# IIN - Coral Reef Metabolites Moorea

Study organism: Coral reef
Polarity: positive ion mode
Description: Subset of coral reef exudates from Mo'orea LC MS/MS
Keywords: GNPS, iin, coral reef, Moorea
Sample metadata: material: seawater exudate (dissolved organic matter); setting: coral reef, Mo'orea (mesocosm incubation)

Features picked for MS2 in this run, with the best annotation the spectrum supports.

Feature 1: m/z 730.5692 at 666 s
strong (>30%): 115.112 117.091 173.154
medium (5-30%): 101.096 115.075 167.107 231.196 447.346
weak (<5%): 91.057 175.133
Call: Ion C37H80NO12+, likely [M+NH4]+ of C37H76O12; structure open. Estimated probability 0.90.
Peaks: 101.096: C6H13O+; 115.075: C6H11O2+; 115.112: C7H15O+; 117.091: C6H13O2+; 167.107: C10H15O2+; 173.154: C10H21O2+; 175.133: C9H19O3+; 231.196: C13H27O3+
Ranked candidates for C37H76O12 [M+NH4]+: CCCCOCC(C)OCC(C)OCC(C)OCC(C)OCC(C)OCC(C)OCC(C)OCC(C)OCC(C)OCC(C)OCC(C)O, p=0.38; CCCCOC(C)COC(C)COC(C)COC(C)COC(C)COC(C)COC(C)COC(C)COC(C)COC(C)COC(C)CO, p=0.13; CCCCOCCCOCCCOCCCOCCCOCCCOCCCOCCCOCCCOCCCOCCCOCCCO, p=0.03; other, p=0.46

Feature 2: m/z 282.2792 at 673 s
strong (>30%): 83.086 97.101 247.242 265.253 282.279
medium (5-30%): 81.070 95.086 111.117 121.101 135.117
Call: The ion is C18H36NO+. Likely class: Fatty Acyls. Estimated probability 1.00.
Peaks: 81.070: C6H9+; 83.086: C6H11+ (loss of C12H25NO); 95.086: C7H11+ (loss of C11H25NO); 97.101: C7H13+ (loss of C11H23NO); 111.117: C8H15+ (loss of C10H21NO); 121.101: C9H13+ (loss of C9H23NO); 135.117: C10H15+ (loss of C8H21NO); 247.242: C18H31+ (loss of H2O + NH3); 265.253: C18H33O+ (loss of NH3); 282.279: precursor

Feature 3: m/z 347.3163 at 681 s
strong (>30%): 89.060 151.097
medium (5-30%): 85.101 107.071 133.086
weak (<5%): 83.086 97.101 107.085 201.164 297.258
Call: The ion is C20H43O4+. Likely class: Organooxygen compounds. Estimated probability 1.00.
Peaks: 85.101: C6H13+; 107.071: C4H11O3+; 151.097: C6H15O4+ (loss of C14H28)

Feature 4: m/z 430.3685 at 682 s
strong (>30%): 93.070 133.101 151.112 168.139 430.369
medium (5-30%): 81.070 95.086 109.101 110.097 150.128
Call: The ion is C28H48NO2+. Estimated probability 1.00.
Peaks: 81.070: C6H9+; 93.070: C7H9+; 95.086: C7H11+; 109.101: C8H13+; 110.097: C7H12N+; 133.101: C10H13+; 150.128: C10H16N+; 151.112: C10H15O+; 168.139: C10H18NO+; 430.369: precursor

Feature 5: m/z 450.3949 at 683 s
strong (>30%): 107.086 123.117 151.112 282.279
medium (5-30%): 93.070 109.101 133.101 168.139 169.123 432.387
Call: Best ion formula, uncertain: C28H52NO3+. Estimated probability 0.81.
Peaks: 93.070: C7H9+; 107.086: C8H11+; 109.101: C8H13+; 123.117: C9H15+; 133.101: C10H13+; 151.112: C10H15O+; 168.139: C10H18NO+; 169.123: C10H17O2+; 282.279: C18H36NO+ (loss of C10H16O2)

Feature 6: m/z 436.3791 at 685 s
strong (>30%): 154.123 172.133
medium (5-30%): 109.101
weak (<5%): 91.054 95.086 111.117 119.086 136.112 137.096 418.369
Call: Ion C27H50NO3+, likely [M+H]+ of C27H49NO3; structure open. Estimated probability 0.93.
Peaks: 109.101: C8H13+; 137.096: C9H13O+; 154.123: C9H16NO+; 172.133: C9H18NO2+

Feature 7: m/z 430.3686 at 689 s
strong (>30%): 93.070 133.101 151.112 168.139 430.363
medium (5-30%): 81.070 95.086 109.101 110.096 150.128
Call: Unassigned.

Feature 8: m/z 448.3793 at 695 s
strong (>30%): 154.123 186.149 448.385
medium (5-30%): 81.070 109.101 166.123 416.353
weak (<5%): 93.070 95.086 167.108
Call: Unknown.

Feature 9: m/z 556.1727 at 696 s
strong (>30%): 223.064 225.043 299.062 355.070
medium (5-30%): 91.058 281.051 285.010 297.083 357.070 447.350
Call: No annotation.

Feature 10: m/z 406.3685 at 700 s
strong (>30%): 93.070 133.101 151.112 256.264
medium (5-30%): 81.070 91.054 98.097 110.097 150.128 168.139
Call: The ion is C26H48NO2+. Estimated probability 0.96.
Peaks: 81.070: C6H9+; 91.054: C7H7+; 93.070: C7H9+; 98.097: C6H12N+; 110.097: C7H12N+; 133.101: C10H13+; 150.128: C10H16N+; 151.112: C10H15O+; 168.139: C10H18NO+; 256.264: C16H34NO+ (loss of C10H14O)

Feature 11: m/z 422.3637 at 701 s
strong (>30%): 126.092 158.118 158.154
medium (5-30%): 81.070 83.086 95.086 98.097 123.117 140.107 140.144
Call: Ion C26H48NO3+, likely [M+H]+ of C26H47NO3; structure open. Estimated probability 0.87.
Peaks: 81.070: C6H9+; 83.086: C6H11+; 95.086: C7H11+; 98.097: C6H12N+; 123.117: C9H15+; 126.092: C7H12NO+; 140.107: C8H14NO+; 140.144: C9H18N+; 158.118: C8H16NO2+; 158.154: C9H20NO+

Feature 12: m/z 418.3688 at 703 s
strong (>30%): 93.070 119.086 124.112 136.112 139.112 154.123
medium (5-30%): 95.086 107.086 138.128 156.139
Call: Best ion formula, uncertain: C27H48NO2+. Estimated probability 0.88.
Peaks: 93.070: C7H9+; 95.086: C7H11+; 107.086: C8H11+; 119.086: C9H11+; 124.112: C8H14N+; 136.112: C9H14N+; 138.128: C9H16N+; 139.112: C9H15O+; 154.123: C9H16NO+; 156.139: C9H18NO+

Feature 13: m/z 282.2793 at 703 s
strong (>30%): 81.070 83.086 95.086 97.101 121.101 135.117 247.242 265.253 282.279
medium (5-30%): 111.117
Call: The ion is C18H36NO+. Likely class: Fatty Acyls. Estimated probability 1.00.
Peaks: 81.070: C6H9+; 83.086: C6H11+ (loss of C12H25NO); 95.086: C7H11+ (loss of C11H25NO); 97.101: C7H13+ (loss of C11H23NO); 111.117: C8H15+ (loss of C10H21NO); 121.101: C9H13+ (loss of C9H23NO); 135.117: C10H15+ (loss of C8H21NO); 247.242: C18H31+ (loss of H2O + NH3); 265.253: C18H33O+ (loss of NH3); 282.279: precursor

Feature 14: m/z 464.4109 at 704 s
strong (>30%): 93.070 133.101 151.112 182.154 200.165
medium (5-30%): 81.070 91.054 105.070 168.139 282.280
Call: Ion C29H54NO3+, likely [M+H]+ of C29H53NO3; structure open. Estimated probability 0.85.
Peaks: 81.070: C6H9+; 91.054: C7H7+; 93.070: C7H9+; 105.070: C8H9+; 133.101: C10H13+; 151.112: C10H15O+; 168.139: C10H18NO+; 182.154: C11H20NO+; 200.165: C11H22NO2+; 282.280: C18H36NO+ (loss of C11H18O2)

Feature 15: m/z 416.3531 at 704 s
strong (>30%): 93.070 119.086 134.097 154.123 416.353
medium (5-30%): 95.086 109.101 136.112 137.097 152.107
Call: The ion is C27H46NO2+. Estimated probability 1.00.
Peaks: 93.070: C7H9+; 95.086: C7H11+; 109.101: C8H13+; 119.086: C9H11+; 134.097: C9H12N+; 136.112: C9H14N+; 137.097: C9H13O+; 152.107: C9H14NO+; 154.123: C9H16NO+; 416.353: precursor

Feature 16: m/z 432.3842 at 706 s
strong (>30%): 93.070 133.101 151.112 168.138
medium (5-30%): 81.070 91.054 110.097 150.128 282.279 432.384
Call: The ion is C28H50NO2+. Estimated probability 0.95.
Peaks: 81.070: C6H9+; 91.054: C7H7+; 93.070: C7H9+; 110.097: C7H12N+; 133.101: C10H13+; 150.128: C10H16N+; 151.112: C10H15O+; 168.138: C10H18NO+; 282.279: C18H36NO+ (loss of C10H14O); 432.384: precursor

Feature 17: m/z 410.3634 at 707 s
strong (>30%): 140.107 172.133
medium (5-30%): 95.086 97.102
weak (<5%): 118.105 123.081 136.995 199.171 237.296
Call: Ion C25H48NO3+, likely [M+H]+ of C25H47NO3; structure open. Estimated probability 0.92.
Peaks: 95.086: C7H11+; 97.102: C7H13+; 140.107: C8H14NO+; 172.133: C9H18NO2+

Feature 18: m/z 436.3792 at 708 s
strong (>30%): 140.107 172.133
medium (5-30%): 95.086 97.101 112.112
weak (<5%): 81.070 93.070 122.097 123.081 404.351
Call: Ion C27H50NO3+, likely [M+H]+ of C27H49NO3; structure open. Estimated probability 0.97.
Peaks: 95.086: C7H11+; 97.101: C7H13+; 112.112: C7H14N+; 123.081: C8H11O+; 140.107: C8H14NO+; 172.133: C9H18NO2+

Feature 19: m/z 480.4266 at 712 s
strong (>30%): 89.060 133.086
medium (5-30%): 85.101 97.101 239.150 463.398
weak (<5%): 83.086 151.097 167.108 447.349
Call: Ion C26H58NO6+, likely [M+NH4]+ of C26H54O6; structure open. Estimated probability 0.95.
Peaks: 85.101: C6H13+; 97.101: C7H13+; 239.150: C10H23O6+; 463.398: C26H55O6+ (loss of NH3)
Ranked candidates for C26H54O6 [M+NH4]+: 2-[2-[2-[2-(2-hexadecoxyethoxy)ethoxy]ethoxy]ethoxy]ethanol, CCCCCCCCCCCCCCCCOCCOCCOCCOCCOCCO, p=0.48; other, p=0.52

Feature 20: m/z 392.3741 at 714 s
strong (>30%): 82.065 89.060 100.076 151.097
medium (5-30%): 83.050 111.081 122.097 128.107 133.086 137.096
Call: The ion is C22H50NO4+. Estimated probability 0.93.
Peaks: 83.050: C5H7O+; 111.081: C7H11O+; 137.096: C9H13O+; 151.097: C6H15O4+

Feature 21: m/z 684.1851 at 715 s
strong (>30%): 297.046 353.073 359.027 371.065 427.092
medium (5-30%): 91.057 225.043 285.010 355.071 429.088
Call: No confident match or formula.

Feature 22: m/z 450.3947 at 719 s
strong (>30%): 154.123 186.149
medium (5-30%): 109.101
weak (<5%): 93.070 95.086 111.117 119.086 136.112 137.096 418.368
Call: Ion C28H52NO3+, likely [M+H]+ of C28H51NO3; structure open. Likely class: Fatty Acyls. Estimated probability 0.99.
Peaks: 109.101: C8H13+; 137.096: C9H13O+; 154.123: C9H16NO+; 186.149: C10H20NO2+
Ranked candidates for C28H51NO3 [M+H]+: CCCCCCCCC=CCCCCCCCC(=O)NCC1(CC(=O)OC)CCCCC1 (in silico), p=0.15; other, p=0.85

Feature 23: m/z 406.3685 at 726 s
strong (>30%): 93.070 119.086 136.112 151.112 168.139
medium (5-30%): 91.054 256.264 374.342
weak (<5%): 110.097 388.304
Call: The ion is C26H48NO2+. Estimated probability 0.98.
Peaks: 91.054: C7H7+; 93.070: C7H9+; 110.097: C7H12N+; 119.086: C9H11+; 136.112: C9H14N+; 151.112: C10H15O+; 168.139: C10H18NO+; 256.264: C16H34NO+ (loss of C10H14O); 374.342: C25H44NO+ (loss of CH4O)

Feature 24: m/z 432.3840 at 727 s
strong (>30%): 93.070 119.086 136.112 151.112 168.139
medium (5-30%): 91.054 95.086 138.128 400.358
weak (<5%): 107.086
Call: Ion C28H50NO2+, likely [M+H]+ of C28H49NO2; structure open. Estimated probability 0.73.
Peaks: 91.054: C7H7+; 93.070: C7H9+; 95.086: C7H11+; 107.086: C8H11+; 119.086: C9H11+; 136.112: C9H14N+; 138.128: C9H16N+; 151.112: C10H15O+; 168.139: C10H18NO+; 400.358: C27H46NO+ (loss of CH4O)

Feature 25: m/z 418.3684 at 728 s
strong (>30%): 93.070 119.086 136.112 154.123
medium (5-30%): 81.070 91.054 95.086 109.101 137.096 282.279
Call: Best ion formula, uncertain: C27H48NO2+. Estimated probability 0.60.
Peaks: 81.070: C6H9+; 91.054: C7H7+; 93.070: C7H9+; 95.086: C7H11+; 109.101: C8H13+; 119.086: C9H11+; 136.112: C9H14N+; 137.096: C9H13O+; 154.123: C9H16NO+; 282.279: C18H36NO+ (loss of C9H12O)

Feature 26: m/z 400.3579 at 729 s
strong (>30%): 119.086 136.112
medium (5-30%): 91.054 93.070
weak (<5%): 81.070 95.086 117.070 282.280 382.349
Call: The ion is C27H46NO+. Estimated probability 1.00.
Peaks: 91.054: C7H7+; 93.070: C7H9+; 119.086: C9H11+; 136.112: C9H14N+

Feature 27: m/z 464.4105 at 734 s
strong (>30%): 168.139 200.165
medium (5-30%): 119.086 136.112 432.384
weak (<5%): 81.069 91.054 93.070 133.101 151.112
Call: The ion is C29H54NO3+. Estimated probability 0.98.
Peaks: 81.069: C6H9+; 119.086: C9H11+; 136.112: C9H14N+; 168.139: C10H18NO+; 200.165: C11H22NO2+; 432.384: C28H50NO2+ (loss of CH4O)

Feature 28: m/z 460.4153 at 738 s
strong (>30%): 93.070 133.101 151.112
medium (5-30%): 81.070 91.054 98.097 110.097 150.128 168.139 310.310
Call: The ion is C30H54NO2+. Estimated probability 0.97.
Peaks: 81.070: C6H9+; 91.054: C7H7+; 93.070: C7H9+; 98.097: C6H12N+; 110.097: C7H12N+; 133.101: C10H13+; 150.128: C10H16N+; 151.112: C10H15O+; 168.139: C10H18NO+; 310.310: C20H40NO+ (loss of C10H14O)

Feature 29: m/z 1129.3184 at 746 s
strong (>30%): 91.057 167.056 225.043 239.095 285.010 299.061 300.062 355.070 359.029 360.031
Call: Unassigned.

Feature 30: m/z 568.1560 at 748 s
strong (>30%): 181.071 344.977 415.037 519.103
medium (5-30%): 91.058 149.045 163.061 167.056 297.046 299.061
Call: Unknown.

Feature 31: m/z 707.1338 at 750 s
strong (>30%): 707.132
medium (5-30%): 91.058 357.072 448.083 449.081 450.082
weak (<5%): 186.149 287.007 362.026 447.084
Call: Unknown.

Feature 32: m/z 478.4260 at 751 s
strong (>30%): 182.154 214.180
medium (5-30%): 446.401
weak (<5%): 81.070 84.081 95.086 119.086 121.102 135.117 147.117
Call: Ion C30H56NO3+, likely [M+H]+ of C30H55NO3; structure open. Estimated probability 0.95.
Peaks: 81.070: C6H9+; 182.154: C11H20NO+; 214.180: C12H24NO2+; 446.401: C29H52NO2+ (loss of CH4O)

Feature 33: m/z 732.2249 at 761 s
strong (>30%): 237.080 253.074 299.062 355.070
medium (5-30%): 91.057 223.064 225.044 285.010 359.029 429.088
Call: Unknown.

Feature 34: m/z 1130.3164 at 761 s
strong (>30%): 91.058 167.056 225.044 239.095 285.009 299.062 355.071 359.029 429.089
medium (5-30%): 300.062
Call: No confident match or formula.

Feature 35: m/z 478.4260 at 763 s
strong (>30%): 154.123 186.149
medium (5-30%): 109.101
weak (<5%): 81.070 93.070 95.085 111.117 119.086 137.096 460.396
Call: No annotation.

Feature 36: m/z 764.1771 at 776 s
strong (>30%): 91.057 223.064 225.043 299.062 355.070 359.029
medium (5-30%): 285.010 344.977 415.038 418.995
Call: No annotation.

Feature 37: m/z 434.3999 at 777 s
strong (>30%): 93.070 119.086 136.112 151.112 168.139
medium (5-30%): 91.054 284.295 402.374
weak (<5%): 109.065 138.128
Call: The ion is C28H52NO2+. Estimated probability 0.96.
Peaks: 91.054: C7H7+; 93.070: C7H9+; 109.065: C7H9O+; 119.086: C9H11+; 136.112: C9H14N+; 138.128: C9H16N+; 151.112: C10H15O+; 168.139: C10H18NO+; 284.295: C18H38NO+ (loss of C10H14O); 402.374: C27H48NO+ (loss of CH4O)

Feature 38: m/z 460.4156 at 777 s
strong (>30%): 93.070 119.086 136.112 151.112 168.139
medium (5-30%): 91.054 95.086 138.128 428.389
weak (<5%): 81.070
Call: The ion is C30H54NO2+. Estimated probability 0.97.
Peaks: 91.054: C7H7+; 93.070: C7H9+; 95.086: C7H11+; 119.086: C9H11+; 136.112: C9H14N+; 138.128: C9H16N+; 151.112: C10H15O+; 168.139: C10H18NO+; 428.389: C29H50NO+ (loss of CH4O)

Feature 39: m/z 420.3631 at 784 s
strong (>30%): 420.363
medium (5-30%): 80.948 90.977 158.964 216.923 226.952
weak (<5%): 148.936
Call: Not annotated.

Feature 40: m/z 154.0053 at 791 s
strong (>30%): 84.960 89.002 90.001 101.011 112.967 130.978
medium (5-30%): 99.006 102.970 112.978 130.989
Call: Not annotated.

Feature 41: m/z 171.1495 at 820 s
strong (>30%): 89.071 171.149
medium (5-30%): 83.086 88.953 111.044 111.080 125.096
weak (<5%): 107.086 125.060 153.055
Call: Ion C9H19N2O+, likely [M+H]+ of C9H18N2O; structure open. Estimated probability 0.96.
Peaks: 83.086: C6H11+ (loss of C3H8N2O); 89.071: C3H9N2O+ (loss of C6H10); 107.086: C8H11+ (loss of CH8N2O); 111.080: C7H11O+ (loss of C2H8N2); 125.096: C8H13O+ (loss of CH6N2); 171.149: precursor
